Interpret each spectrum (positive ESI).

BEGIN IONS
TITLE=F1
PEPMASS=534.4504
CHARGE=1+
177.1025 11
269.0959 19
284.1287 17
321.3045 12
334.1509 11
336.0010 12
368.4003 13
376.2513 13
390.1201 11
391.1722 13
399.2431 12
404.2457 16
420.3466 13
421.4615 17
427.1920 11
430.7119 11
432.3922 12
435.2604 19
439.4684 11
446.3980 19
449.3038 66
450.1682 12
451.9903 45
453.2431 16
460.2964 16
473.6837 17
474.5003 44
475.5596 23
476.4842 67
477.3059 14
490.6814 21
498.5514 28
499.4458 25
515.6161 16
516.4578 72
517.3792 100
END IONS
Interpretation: Unknown. RT 5323 s.

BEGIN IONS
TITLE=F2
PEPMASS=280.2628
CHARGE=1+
95.0854 7 C7H11+
97.1011 3 C7H13+
100.0756 2
107.0854 2
109.1010 9 C8H13+
114.0912 5 C6H12NO+
119.0851 2
121.1010 4 C9H13+
123.1166 6 C9H15+
125.0960 2
128.1068 5 C7H14NO+
133.1010 4 C10H13+
135.1167 4 C10H15+
137.1322 4 C10H17+
139.1113 2
142.1225 4 C8H16NO+
147.1167 4 C11H15+
149.1324 5 C11H17+
151.1479 5 C11H19+
153.1275 2
156.1380 4 C9H18NO+
161.1322 4
163.1478 4 C12H19+
165.1274 2
165.1634 6 C12H21+
170.1537 4 C10H20NO+
175.1477 4
179.1792 4 C13H23+
184.1692 3 C11H22NO+ loss of C7H12
189.1633 3
198.1848 3 C12H24NO+ loss of C6H10
219.2104 2
221.2252 2
245.2258 39 C18H29+ loss of H2O + NH3
263.2365 64 C18H31O+ loss of NH3
280.2628 100 C18H34NO+ (precursor)
END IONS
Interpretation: The ion is C18H34NO+. Class: Fatty Acyls. (p = 1.00). RT 5400 s.

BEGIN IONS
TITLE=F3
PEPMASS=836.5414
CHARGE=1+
167.9800 56
178.9909 19
184.0729 100
185.0763 18
185.9895 28
207.9657 14
207.9726 14
207.9981 39
209.8621 15
338.6883 17
341.3076 19 C24H39N+•
342.7863 17
373.2127 31 C19H34O5P+
479.5494 17
487.2220 31
508.2752 32
552.2465 54 C28H41O9P+•
641.4221 17
651.5312 61
749.4907 34
793.4572 20
END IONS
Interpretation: Fragments are those of a phosphatidylserine. Mass fits PS 40:6, C46H78NO10P, as [M+H]+. Sum composition; the individual chains are not resolved. RT 5371 s.

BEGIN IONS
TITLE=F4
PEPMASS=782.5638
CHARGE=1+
146.9813 55 C2H5NaO4P+
184.0728 100
264.2672 4
577.5175 19
599.4995 28 C37H68NaO4+
723.4926 6 C39H73NaO8P+ loss of C3H9N
END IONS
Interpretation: The ion is C42H82NNaO8P+. Class: Glycerophospholipids. (p = 0.97). RT 5375 s.

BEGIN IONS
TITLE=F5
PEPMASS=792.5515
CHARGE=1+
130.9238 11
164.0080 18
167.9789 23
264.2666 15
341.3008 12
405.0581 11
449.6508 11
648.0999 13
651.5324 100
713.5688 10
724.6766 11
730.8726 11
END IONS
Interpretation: Fragments are those of a phosphatidylethanolamine. Mass fits PE 40:6, C45H78NO8P, as [M+H]+. Only the total of carbons and double bonds is known. RT 5305 s.

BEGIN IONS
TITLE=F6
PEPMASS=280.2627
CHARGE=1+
95.0854 8 C7H11+
97.1010 4 C7H13+
100.0754 2
109.1010 8 C8H13+
111.1167 2
114.0911 4 C6H12NO+
119.0853 2
121.1009 3 C9H13+
123.1167 5 C9H15+
128.1067 4 C7H14NO+
133.1010 4 C10H13+
135.1166 4 C10H15+
137.1322 4 C10H17+
139.1114 2
142.1223 4 C8H16NO+
147.1165 3 C11H15+
149.1321 5 C11H17+
151.1478 4 C11H19+
156.1382 3 C9H18NO+
161.1320 4
163.1476 5 C12H19+
165.1273 1
165.1633 6 C12H21+
170.1533 3 C10H20NO+
175.1479 4
179.1791 5 C13H23+
184.1692 4 C11H22NO+ loss of C7H12
189.1632 2
198.1850 3 C12H24NO+ loss of C6H10
203.1788 1
210.1848 1
219.2106 2
221.2257 3 C16H29+ loss of C2H5NO
245.2258 40 C18H29+ loss of H2O + NH3
263.2365 60 C18H31O+ loss of NH3
280.2627 100 C18H34NO+ (precursor)
END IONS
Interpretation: The ion is C18H34NO+. Class: Fatty Acyls. (p = 1.00). RT 5334 s.

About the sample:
Sample origin: Mus musculus
Mass spectrometer: LTQ Orbitrap Velos
Strain: C57BL/6J
Time: 2 days
Material: brain cortex
Treatment: wild-type West Nile virus
Method: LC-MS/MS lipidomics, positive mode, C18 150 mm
Extract: MPLEx chloroform/methanol, lipid phase
Project: Mouse cortex lipidome response to West Nile Virus
